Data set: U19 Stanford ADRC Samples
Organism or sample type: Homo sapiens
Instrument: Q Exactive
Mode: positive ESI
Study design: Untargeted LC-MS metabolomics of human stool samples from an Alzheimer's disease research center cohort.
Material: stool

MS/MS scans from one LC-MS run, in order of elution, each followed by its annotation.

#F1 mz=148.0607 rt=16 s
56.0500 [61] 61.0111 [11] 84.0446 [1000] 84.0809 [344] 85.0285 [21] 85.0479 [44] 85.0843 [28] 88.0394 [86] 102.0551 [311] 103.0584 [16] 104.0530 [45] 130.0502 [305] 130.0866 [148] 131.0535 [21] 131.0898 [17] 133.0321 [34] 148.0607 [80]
Formula C5H9NO4, ion [M+H]+. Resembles glutamic acid (NC(CCC(=O)O)C(=O)O) but not peak for peak; possibly an isomer. Class: Organic acids and derivatives / Carboxylic acids and derivatives.
Assigned peaks: 56.0500: C3H6N+ (loss of C2H4O4); 84.0446: C4H6NO+ (loss of CH2O2 + H2O); 85.0285: C4H5O2+ (loss of CH5NO2); 102.0551: C4H8NO2+ (loss of CH2O2); 130.0502: C5H8NO3+ (loss of H2O); 148.0607: C5H10NO4+ precursor

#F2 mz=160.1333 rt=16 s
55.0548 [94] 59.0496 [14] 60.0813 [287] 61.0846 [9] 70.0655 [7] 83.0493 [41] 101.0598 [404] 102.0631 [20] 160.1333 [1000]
Composition C8H18NO2+; not identified further.
Assigned peaks: 55.0548: C4H7+; 60.0813: C3H10N+; 83.0493: C5H7O+ (loss of C3H11NO); 101.0598: C5H9O2+ (loss of C3H9N); 160.1333: C8H18NO2+ precursor

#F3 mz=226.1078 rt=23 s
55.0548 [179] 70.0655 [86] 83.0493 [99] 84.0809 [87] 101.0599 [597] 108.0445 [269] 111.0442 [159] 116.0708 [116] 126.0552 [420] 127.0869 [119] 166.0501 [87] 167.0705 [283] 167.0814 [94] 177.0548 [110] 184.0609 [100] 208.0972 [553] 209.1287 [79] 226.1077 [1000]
Likely formula C11H15NO4 ([M+H]+, ion C11H16NO4+).
Assigned peaks: 55.0548: C4H7+; 70.0655: C4H8N+; 83.0493: C5H7O+; 84.0809: C5H10N+; 101.0599: C5H9O2+; 108.0445: C6H6NO+; 111.0442: C6H7O2+; 116.0708: C5H10NO2+; 126.0552: C6H8NO2+; 166.0501: C8H8NO3+ (loss of C3H8O); 167.0705: C9H11O3+ (loss of C2H5NO); 177.0548: C10H9O3+ (loss of CH7NO); 184.0609: C8H10NO4+ (loss of C3H6); 208.0972: C11H14NO3+ (loss of H2O); 226.1077: C11H16NO4+ precursor

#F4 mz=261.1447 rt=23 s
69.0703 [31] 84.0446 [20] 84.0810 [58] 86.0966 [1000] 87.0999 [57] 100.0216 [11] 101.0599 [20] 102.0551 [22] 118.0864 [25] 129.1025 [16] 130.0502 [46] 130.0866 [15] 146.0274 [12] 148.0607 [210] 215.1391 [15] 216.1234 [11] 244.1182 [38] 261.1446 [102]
[M+H]+, C11H20N2O5, CC(C)CC(N)C(=O)NC(CCC(=O)O)C(=O)O, Leu-Glu [level 2] Alternative with the same formula: Isoleucylglutamate (CCC(C)C(N)C(=O)NC(CCC(=O)O)C(=O)O). Belongs to Organic acids and derivatives > Carboxylic acids and derivatives.
Assigned peaks: 69.0703: C5H9+; 84.0446: C4H6NO+; 84.0810: C5H10N+; 86.0966: C5H12N+; 102.0551: C4H8NO2+; 118.0864: C5H12NO2+; 129.1025: C6H13N2O+; 130.0502: C5H8NO3+; 130.0866: C6H12NO2+; 148.0607: C5H10NO4+; 215.1391: C10H19N2O3+ (loss of CH2O2); 261.1446: C11H21N2O5+ precursor

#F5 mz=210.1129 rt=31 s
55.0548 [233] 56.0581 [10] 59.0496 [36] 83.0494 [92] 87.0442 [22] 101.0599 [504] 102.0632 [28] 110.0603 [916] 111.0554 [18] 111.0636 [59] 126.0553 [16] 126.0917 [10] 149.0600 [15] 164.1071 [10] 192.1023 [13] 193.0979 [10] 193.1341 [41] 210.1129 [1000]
Composition C11H16NO3+; not identified further.
Assigned peaks: 55.0548: C4H7+; 83.0494: C5H7O+; 101.0599: C5H9O2+; 110.0603: C6H8NO+; 210.1129: C11H16NO3+ precursor

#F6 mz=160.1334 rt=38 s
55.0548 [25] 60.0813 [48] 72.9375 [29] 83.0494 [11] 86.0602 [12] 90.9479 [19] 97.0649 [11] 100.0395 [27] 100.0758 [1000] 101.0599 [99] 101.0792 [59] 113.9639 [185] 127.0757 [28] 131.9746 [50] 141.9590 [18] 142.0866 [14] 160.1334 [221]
Composition C8H18NO2+; not identified further.
Assigned peaks: 60.0813: C3H10N+; 100.0758: C5H10NO+ (loss of C3H8O); 101.0599: C5H9O2+ (loss of C3H9N); 160.1334: C8H18NO2+ precursor

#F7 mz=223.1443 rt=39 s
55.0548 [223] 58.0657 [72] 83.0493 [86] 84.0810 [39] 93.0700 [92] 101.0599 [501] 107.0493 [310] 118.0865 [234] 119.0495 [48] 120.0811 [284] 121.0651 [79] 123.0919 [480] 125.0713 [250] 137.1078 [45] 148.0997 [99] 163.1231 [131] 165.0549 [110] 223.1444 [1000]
Tentative composition C12H19N2O2+.
Assigned peaks: 55.0548: C4H7+; 58.0657: C3H8N+; 83.0493: C5H7O+; 84.0810: C5H10N+; 93.0700: C7H9+; 101.0599: C5H9O2+; 107.0493: C7H7O+; 118.0865: C5H12NO2+; 119.0495: C8H7O+; 120.0811: C8H10N+; 121.0651: C8H9O+; 123.0919: C7H11N2+; 125.0713: C6H9N2O+ (loss of C6H10O); 137.1078: C8H13N2+ (loss of C4H6O2); 148.0997: C9H12N2+•; 163.1231: C10H15N2+ (loss of C2H4O2); 223.1444: C12H19N2O2+ precursor

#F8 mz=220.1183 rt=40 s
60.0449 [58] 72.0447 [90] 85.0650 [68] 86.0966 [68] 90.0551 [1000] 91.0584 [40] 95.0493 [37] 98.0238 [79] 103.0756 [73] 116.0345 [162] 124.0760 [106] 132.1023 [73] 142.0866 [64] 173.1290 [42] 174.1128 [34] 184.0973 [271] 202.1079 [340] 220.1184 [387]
Putatively pantothenic acid (C9H17NO5, [M+H]+): CC(C)(CO)C(O)C(=O)NCCC(=O)O Regioisomers cannot be ruled out by MS2. Compound class: Organic oxygen compounds > Organooxygen compounds.
Assigned peaks: 72.0447: C3H6NO+; 85.0650: C5H9O+; 86.0966: C5H12N+; 90.0551: C3H8NO2+; 95.0493: C6H7O+; 98.0238: C4H4NO2+; 103.0756: C5H11O2+; 116.0345: C4H6NO3+; 124.0760: C7H10NO+ (loss of C2H8O4); 142.0866: C7H12NO2+ (loss of C2H6O3); 174.1128: C8H16NO3+ (loss of CH2O2); 184.0973: C9H14NO3+ (loss of 2 H2O); 202.1079: C9H16NO4+ (loss of H2O); 220.1184: C9H18NO5+ precursor

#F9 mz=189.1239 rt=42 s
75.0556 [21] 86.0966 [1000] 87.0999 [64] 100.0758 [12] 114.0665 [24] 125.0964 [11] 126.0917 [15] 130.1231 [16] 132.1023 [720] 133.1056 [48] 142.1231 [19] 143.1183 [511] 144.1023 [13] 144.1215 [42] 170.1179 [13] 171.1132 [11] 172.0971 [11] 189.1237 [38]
Composition C8H17N2O3+; not identified further. Class: Carboxylic acids and derivatives.
Assigned peaks: 86.0966: C5H12N+; 132.1023: C6H14NO2+ (loss of C2H3NO); 143.1183: C7H15N2O+ (loss of CH2O2); 189.1237: C8H17N2O3+ precursor

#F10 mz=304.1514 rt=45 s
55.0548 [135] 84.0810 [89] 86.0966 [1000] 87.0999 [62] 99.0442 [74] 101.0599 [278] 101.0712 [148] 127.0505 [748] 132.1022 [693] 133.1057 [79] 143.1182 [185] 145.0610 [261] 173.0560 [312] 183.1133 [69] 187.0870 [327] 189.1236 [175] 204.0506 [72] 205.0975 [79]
Likely formula C12H21N3O6 ([M+H]+, ion C12H22N3O6+).
Assigned peaks: 55.0548: C4H7+; 84.0810: C5H10N+; 86.0966: C5H12N+; 99.0442: C5H7O2+; 101.0599: C5H9O2+; 101.0712: C4H9N2O+; 127.0505: C5H7N2O2+; 132.1022: C6H14NO2+; 143.1182: C7H15N2O+; 145.0610: C5H9N2O3+; 173.0560: C6H9N2O4+; 183.1133: C9H15N2O2+; 187.0870: C11H11N2O+; 189.1236: C8H17N2O3+; 204.0506: C7H10NO6+; 205.0975: C11H13N2O2+ (loss of CH9NO4)
Ranked candidates for C12H21N3O6 [M+H]+: 10% Gly-Asp-Leu, CC(C)CC(NC(=O)C(CC(=O)O)NC(=O)CN)C(=O)O; 90% not listed

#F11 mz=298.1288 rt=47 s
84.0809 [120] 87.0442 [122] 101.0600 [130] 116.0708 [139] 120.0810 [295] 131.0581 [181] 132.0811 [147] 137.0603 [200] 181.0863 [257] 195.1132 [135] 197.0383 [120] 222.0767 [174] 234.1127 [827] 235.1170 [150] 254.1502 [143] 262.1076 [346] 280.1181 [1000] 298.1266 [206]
Likely formula C14H19NO6 ([M+H]+, ion C14H20NO6+).
Assigned peaks: 84.0809: C5H10N+; 87.0442: C4H7O2+; 101.0600: C5H9O2+; 116.0708: C5H10NO2+; 120.0810: C8H10N+; 132.0811: C9H10N+; 137.0603: C8H9O2+; 181.0863: C10H13O3+; 222.0767: C11H12NO4+ (loss of C3H8O2); 234.1127: C13H16NO3+ (loss of CH2O2 + H2O); 262.1076: C14H16NO4+ (loss of 2 H2O); 280.1181: C14H18NO5+ (loss of H2O); 298.1266: C14H20NO6+ precursor

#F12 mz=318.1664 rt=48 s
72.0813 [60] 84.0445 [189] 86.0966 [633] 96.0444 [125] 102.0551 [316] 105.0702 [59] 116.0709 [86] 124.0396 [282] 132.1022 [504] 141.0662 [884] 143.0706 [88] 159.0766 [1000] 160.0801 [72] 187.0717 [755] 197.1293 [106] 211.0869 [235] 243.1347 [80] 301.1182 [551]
Likely formula C13H23N3O6 ([M+H]+, ion C13H24N3O6+). Class: Carboxylic acids and derivatives.
Assigned peaks: 72.0813: C4H10N+; 84.0445: C4H6NO+; 86.0966: C5H12N+; 96.0444: C5H6NO+; 102.0551: C4H8NO2+; 105.0702: C8H9+; 116.0709: C5H10NO2+; 124.0396: C6H6NO2+; 132.1022: C6H14NO2+; 141.0662: C6H9N2O2+; 159.0766: C6H11N2O3+; 187.0717: C7H11N2O4+; 197.1293: C10H17N2O2+; 243.1347: C11H19N2O4+ (loss of C2H5NO2)
Ranked candidates for C13H23N3O6 [M+H]+: 10% Gly-Glu-Ile, CCC(C)C(NC(=O)C(CCC(=O)O)NC(=O)CN)C(=O)O; 9% Gly-Glu-Leu, CC(C)CC(NC(=O)C(CCC(=O)O)NC(=O)CN)C(=O)O; 81% not listed

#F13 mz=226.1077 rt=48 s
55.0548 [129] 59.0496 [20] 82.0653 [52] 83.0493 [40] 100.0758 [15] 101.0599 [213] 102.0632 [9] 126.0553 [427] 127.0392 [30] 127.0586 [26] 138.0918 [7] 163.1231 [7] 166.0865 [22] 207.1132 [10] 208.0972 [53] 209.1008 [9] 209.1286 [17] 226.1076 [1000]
Likely formula C11H15NO4 ([M+H]+, ion C11H16NO4+).
Assigned peaks: 55.0548: C4H7+; 59.0496: C3H7O+; 82.0653: C5H8N+; 83.0493: C5H7O+; 101.0599: C5H9O2+; 126.0553: C6H8NO2+; 127.0392: C6H7O3+ (loss of C5H9NO); 166.0865: C9H12NO2+ (loss of C2H4O2); 208.0972: C11H14NO3+ (loss of H2O); 226.1076: C11H16NO4+ precursor
Ranked candidates for C11H15NO4 [M+H]+: 17% 5-(3-hydroxy-2-methyl-4-oxo-1-pyridinyl)pentanoic acid, Cc1c(O)c(=O)ccn1CCCCC(=O)O; 6% Cc1cc(O)cc(=O)n1CCCCC(=O)O (in silico); 77% not listed

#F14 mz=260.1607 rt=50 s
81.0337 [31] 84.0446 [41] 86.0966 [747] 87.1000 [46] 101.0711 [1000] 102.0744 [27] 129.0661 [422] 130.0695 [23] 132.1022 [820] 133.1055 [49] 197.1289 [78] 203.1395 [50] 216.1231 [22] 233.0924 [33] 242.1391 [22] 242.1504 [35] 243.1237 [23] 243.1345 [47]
Likely formula C11H21N3O4 ([M+H]+, ion C11H22N3O4+). Class: Carboxylic acids and derivatives.
Assigned peaks: 84.0446: C4H6NO+; 86.0966: C5H12N+; 101.0711: C4H9N2O+; 129.0661: C5H9N2O2+; 132.1022: C6H14NO2+; 197.1289: C10H17N2O2+ (loss of CH5NO2); 203.1395: C9H19N2O3+ (loss of C2H3NO); 243.1345: C11H19N2O4+ (loss of NH3)

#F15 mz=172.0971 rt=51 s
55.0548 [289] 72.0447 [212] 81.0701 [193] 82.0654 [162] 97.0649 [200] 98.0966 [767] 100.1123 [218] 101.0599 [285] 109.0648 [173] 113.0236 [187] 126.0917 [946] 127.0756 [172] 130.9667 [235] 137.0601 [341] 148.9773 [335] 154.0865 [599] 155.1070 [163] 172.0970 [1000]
Composition C8H14NO3+; not identified further.
Assigned peaks: 55.0548: C4H7+; 72.0447: C3H6NO+; 81.0701: C6H9+ (loss of C2H5NO3); 82.0654: C5H8N+ (loss of C3H6O3); 97.0649: C6H9O+ (loss of C2H5NO2); 98.0966: C6H12N+ (loss of C2H2O3); 100.1123: C6H14N+ (loss of C2O3); 101.0599: C5H9O2+ (loss of C3H5NO); 109.0648: C7H9O+ (loss of CH5NO2); 113.0236: C5H5O3+ (loss of C3H9N); 126.0917: C7H12NO+ (loss of CH2O2); 127.0756: C7H11O2+ (loss of CH3NO); 137.0601: C8H9O2+ (loss of H2O + NH3); 154.0865: C8H12NO2+ (loss of H2O); 172.0970: C8H14NO3+ precursor

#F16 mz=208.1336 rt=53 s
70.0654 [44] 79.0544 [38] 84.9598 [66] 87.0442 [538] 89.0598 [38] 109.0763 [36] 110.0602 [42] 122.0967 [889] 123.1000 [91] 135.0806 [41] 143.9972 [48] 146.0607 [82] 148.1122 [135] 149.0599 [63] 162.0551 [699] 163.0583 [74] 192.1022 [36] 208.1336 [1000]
Composition C12H18NO2+; not identified further.
Assigned peaks: 70.0654: C4H8N+; 79.0544: C6H7+; 87.0442: C4H7O2+; 110.0602: C6H8NO+ (loss of C6H10O); 122.0967: C8H12N+ (loss of C4H6O2); 135.0806: C9H11O+ (loss of C3H7NO); 146.0607: C9H8NO+ (loss of C3H10O); 148.1122: C10H14N+ (loss of C2H4O2); 149.0599: C9H9O2+ (loss of C3H9N); 192.1022: C11H14NO2+ (loss of CH4); 208.1336: C12H18NO2+ precursor
Ranked candidates for C12H18NO2 [M]+: 21% 4-(2,4,6-trimethylpyridin-1-ium-1-yl)butanoic acid, Cc1cc(C)[n+](CCCC(=O)O)c(C)c1; 79% not listed

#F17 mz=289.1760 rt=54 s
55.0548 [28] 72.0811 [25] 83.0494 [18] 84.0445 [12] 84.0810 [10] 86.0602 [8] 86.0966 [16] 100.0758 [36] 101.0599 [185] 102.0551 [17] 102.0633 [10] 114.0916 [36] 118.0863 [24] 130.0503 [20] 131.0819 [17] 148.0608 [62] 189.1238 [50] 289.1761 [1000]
Composition C13H25N2O5+; not identified further.
Assigned peaks: 55.0548: C4H7+; 72.0811: C4H10N+; 83.0494: C5H7O+; 84.0445: C4H6NO+; 84.0810: C5H10N+; 86.0602: C4H8NO+; 86.0966: C5H12N+; 100.0758: C5H10NO+; 101.0599: C5H9O2+; 102.0551: C4H8NO2+; 114.0916: C6H12NO+; 118.0863: C5H12NO2+; 130.0503: C5H8NO3+; 131.0819: C5H11N2O2+; 148.0608: C5H10NO4+; 189.1238: C8H17N2O3+; 289.1761: C13H25N2O5+ precursor

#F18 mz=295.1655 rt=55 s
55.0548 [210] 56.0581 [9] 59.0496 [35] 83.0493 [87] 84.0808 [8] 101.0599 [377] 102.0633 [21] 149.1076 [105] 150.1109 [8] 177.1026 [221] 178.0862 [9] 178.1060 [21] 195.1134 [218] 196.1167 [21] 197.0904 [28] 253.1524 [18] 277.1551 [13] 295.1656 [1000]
Composition C15H23N2O4+; not identified further.
Assigned peaks: 55.0548: C4H7+; 59.0496: C3H7O+; 83.0493: C5H7O+; 101.0599: C5H9O2+; 149.1076: C9H13N2+; 177.1026: C10H13N2O+; 195.1134: C10H15N2O2+; 295.1656: C15H23N2O4+ precursor

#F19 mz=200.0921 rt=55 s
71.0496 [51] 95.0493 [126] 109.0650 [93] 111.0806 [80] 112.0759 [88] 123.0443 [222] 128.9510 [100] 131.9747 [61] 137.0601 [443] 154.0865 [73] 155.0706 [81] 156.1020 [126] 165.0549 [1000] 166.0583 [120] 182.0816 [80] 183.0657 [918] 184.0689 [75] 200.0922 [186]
Composition C9H14NO4+; not identified further.
Assigned peaks: 71.0496: C4H7O+; 95.0493: C6H7O+; 109.0650: C7H9O+ (loss of C2H5NO3); 111.0806: C7H11O+ (loss of C2H3NO3); 112.0759: C6H10NO+ (loss of C3H4O3); 123.0443: C7H7O2+ (loss of C2H7NO2); 137.0601: C8H9O2+ (loss of CH5NO2); 154.0865: C8H12NO2+ (loss of CH2O2); 155.0706: C8H11O3+ (loss of CH3NO); 156.1020: C8H14NO2+ (loss of CO2); 165.0549: C9H9O3+ (loss of H2O + NH3); 182.0816: C9H12NO3+ (loss of H2O); 183.0657: C9H11O4+ (loss of NH3); 200.0922: C9H14NO4+ precursor

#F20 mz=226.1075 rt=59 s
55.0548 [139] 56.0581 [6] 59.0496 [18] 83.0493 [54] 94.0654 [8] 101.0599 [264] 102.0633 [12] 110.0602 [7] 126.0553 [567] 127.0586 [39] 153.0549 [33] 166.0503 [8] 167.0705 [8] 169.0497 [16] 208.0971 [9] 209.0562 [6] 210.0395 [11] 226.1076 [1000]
Tentative composition C11H16NO4+.
Assigned peaks: 55.0548: C4H7+; 83.0493: C5H7O+; 101.0599: C5H9O2+; 126.0553: C6H8NO2+; 153.0549: C8H9O3+ (loss of C3H7NO); 226.1076: C11H16NO4+ precursor
Ranked candidates for C11H15NO4 [M+H]+: 35% 5-(3-hydroxy-2-methyl-4-oxo-1-pyridinyl)pentanoic acid, Cc1c(O)c(=O)ccn1CCCCC(=O)O; 65% not listed

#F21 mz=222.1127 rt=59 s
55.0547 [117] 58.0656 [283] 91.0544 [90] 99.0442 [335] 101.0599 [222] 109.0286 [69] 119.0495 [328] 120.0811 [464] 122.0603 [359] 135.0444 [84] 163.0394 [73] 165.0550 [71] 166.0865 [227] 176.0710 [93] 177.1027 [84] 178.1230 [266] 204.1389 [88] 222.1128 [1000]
Composition C12H16NO3+; not identified further.
Assigned peaks: 55.0547: C4H7+; 58.0656: C3H8N+; 91.0544: C7H7+; 99.0442: C5H7O2+; 101.0599: C5H9O2+; 109.0286: C6H5O2+; 119.0495: C8H7O+; 120.0811: C8H10N+; 122.0603: C7H8NO+; 135.0444: C8H7O2+ (loss of C4H9NO); 163.0394: C9H7O3+ (loss of C3H9N); 165.0550: C9H9O3+ (loss of C3H7N); 166.0865: C9H12NO2+ (loss of C3H4O); 176.0710: C10H10NO2+ (loss of C2H6O); 178.1230: C11H16NO+ (loss of CO2); 222.1128: C12H16NO3+ precursor

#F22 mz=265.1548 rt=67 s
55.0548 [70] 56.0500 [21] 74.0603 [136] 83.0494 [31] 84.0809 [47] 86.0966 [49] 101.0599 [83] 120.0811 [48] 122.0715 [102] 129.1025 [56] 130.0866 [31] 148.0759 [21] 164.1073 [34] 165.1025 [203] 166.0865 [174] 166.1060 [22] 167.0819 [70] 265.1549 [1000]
Composition C14H21N2O3+; not identified further.
Assigned peaks: 55.0548: C4H7+; 56.0500: C3H6N+; 74.0603: C3H8NO+; 83.0494: C5H7O+; 84.0809: C5H10N+; 86.0966: C5H12N+; 101.0599: C5H9O2+; 120.0811: C8H10N+; 129.1025: C6H13N2O+; 130.0866: C6H12NO2+; 148.0759: C9H10NO+; 164.1073: C10H14NO+; 165.1025: C9H13N2O+; 166.0865: C9H12NO2+ (loss of C5H9NO); 167.0819: C8H11N2O2+ (loss of C6H10O); 265.1549: C14H21N2O3+ precursor

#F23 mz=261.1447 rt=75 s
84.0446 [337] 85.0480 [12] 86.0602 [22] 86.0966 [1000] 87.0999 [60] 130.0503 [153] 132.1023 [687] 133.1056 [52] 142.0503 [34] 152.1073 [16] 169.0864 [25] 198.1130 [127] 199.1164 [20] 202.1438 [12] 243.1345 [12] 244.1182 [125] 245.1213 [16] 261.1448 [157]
C11H20N2O5, seen as [M+H]+. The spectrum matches gamma-Glutamylleucine, CC(C)CC(N=C(O)CCC(N)C(=O)O)C(=O)O (MSI level 2). A positional isomer or stereoisomer could give the same spectrum. (Carboxylic acids and derivatives).
Assigned peaks: 84.0446: C4H6NO+; 86.0602: C4H8NO+; 86.0966: C5H12N+; 130.0503: C5H8NO3+; 132.1023: C6H14NO2+; 142.0503: C6H8NO3+; 152.1073: C9H14NO+; 169.0864: C9H13O3+ (loss of C2H8N2O2); 198.1130: C10H16NO3+ (loss of CH5NO2); 243.1345: C11H19N2O4+ (loss of H2O); 244.1182: C11H18NO5+ (loss of NH3); 261.1448: C11H21N2O5+ precursor

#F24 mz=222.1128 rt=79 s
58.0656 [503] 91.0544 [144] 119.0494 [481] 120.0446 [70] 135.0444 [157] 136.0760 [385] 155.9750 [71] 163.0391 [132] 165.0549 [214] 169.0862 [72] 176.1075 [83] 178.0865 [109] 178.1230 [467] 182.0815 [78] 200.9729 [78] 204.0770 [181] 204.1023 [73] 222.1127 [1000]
Composition C12H16NO3+; not identified further.
Assigned peaks: 58.0656: C3H8N+; 91.0544: C7H7+; 119.0494: C8H7O+; 120.0446: C7H6NO+; 135.0444: C8H7O2+ (loss of C4H9NO); 136.0760: C8H10NO+ (loss of C4H6O2); 163.0391: C9H7O3+ (loss of C3H9N); 165.0549: C9H9O3+ (loss of C3H7N); 169.0862: C9H13O3+ (loss of C3H3N); 176.1075: C11H14NO+ (loss of CH2O2); 178.0865: C10H12NO2+ (loss of C2H4O); 178.1230: C11H16NO+ (loss of CO2); 182.0815: C9H12NO3+ (loss of C3H4); 204.1023: C12H14NO2+ (loss of H2O); 222.1127: C12H16NO3+ precursor

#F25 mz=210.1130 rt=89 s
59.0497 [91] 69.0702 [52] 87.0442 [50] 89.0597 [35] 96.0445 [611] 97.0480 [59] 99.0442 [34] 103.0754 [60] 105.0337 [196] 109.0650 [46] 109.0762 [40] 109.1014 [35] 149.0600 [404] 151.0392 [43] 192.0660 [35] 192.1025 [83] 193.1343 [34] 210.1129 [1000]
Composition C11H16NO3+; not identified further.
Assigned peaks: 59.0497: C3H7O+; 69.0702: C5H9+; 87.0442: C4H7O2+; 96.0445: C5H6NO+; 99.0442: C5H7O2+; 103.0754: C5H11O2+; 105.0337: C7H5O+; 109.0650: C7H9O+; 109.1014: C8H13+; 149.0600: C9H9O2+ (loss of C2H7NO); 151.0392: C8H7O3+ (loss of C3H9N); 192.1025: C11H14NO2+ (loss of H2O); 210.1129: C11H16NO3+ precursor
Ranked candidates for C11H15NO3 [M+H]+: 21% N,N-bis(2-hydroxyethyl)benzamide, O=C(c1ccccc1)N(CCO)CCO; 79% not listed

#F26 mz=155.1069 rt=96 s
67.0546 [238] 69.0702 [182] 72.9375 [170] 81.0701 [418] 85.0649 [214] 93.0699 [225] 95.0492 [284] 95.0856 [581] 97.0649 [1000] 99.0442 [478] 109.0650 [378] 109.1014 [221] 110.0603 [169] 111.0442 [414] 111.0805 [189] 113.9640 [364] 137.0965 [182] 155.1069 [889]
Composition C9H15O2+; not identified further.
Assigned peaks: 67.0546: C5H7+ (loss of C4H8O2); 69.0702: C5H9+ (loss of C4H6O2); 81.0701: C6H9+ (loss of C3H6O2); 85.0649: C5H9O+ (loss of C4H6O); 93.0699: C7H9+ (loss of C2H6O2); 95.0492: C6H7O+ (loss of C3H8O); 95.0856: C7H11+ (loss of C2H4O2); 97.0649: C6H9O+ (loss of C3H6O); 99.0442: C5H7O2+ (loss of C4H8); 109.0650: C7H9O+ (loss of C2H6O); 109.1014: C8H13+ (loss of CH2O2); 111.0442: C6H7O2+ (loss of C3H8); 111.0805: C7H11O+ (loss of C2H4O); 137.0965: C9H13O+ (loss of H2O); 155.1069: C9H15O2+ precursor

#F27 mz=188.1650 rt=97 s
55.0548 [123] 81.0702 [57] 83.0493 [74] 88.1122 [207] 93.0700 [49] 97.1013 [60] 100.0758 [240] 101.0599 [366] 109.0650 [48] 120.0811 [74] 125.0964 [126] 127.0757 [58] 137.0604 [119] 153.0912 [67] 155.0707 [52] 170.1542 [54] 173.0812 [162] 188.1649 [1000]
Likely formula C10H21NO2 ([M+H]+, ion C10H22NO2+).
Assigned peaks: 55.0548: C4H7+; 81.0702: C6H9+; 83.0493: C5H7O+; 88.1122: C5H14N+; 93.0700: C7H9+ (loss of C3H13NO2); 97.1013: C7H13+ (loss of C3H9NO2); 100.0758: C5H10NO+ (loss of C5H12O); 101.0599: C5H9O2+ (loss of C5H13N); 125.0964: C8H13O+ (loss of C2H9NO); 170.1542: C10H20NO+ (loss of H2O); 188.1649: C10H22NO2+ precursor
Ranked candidates for C10H21NO2 [M+H]+: 6% 5-(3-methylbutylamino)pentanoic acid, CC(C)CCNCCCCC(=O)O; 4% 5-(pentylamino)pentanoic acid, CCCCCNCCCCC(=O)O; 90% not listed

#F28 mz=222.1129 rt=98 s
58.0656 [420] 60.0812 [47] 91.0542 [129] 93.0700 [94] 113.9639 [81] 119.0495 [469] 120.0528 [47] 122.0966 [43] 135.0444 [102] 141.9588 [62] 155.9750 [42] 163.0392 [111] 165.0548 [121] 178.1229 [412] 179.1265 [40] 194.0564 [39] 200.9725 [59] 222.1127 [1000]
Composition C12H16NO3+; not identified further.
Assigned peaks: 58.0656: C3H8N+; 60.0812: C3H10N+; 91.0542: C7H7+; 93.0700: C7H9+; 119.0495: C8H7O+; 122.0966: C8H12N+; 135.0444: C8H7O2+ (loss of C4H9NO); 163.0392: C9H7O3+ (loss of C3H9N); 165.0548: C9H9O3+ (loss of C3H7N); 178.1229: C11H16NO+ (loss of CO2); 222.1127: C12H16NO3+ precursor

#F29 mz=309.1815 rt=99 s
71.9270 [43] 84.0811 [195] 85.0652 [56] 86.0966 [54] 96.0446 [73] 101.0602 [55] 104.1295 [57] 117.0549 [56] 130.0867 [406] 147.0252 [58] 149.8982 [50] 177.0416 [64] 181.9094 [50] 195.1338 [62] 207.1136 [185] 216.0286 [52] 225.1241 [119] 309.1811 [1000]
Composition C16H25N2O4+; not identified further.
Assigned peaks: 84.0811: C5H10N+; 85.0652: C5H9O+; 86.0966: C5H12N+; 96.0446: C5H6NO+; 101.0602: C5H9O2+; 117.0549: C5H9O3+; 130.0867: C6H12NO2+; 177.0416: C9H7NO3+•; 195.1338: C7H19N2O4+; 207.1136: C11H15N2O2+; 225.1241: C11H17N2O3+ (loss of C5H8O); 309.1811: C16H25N2O4+ precursor
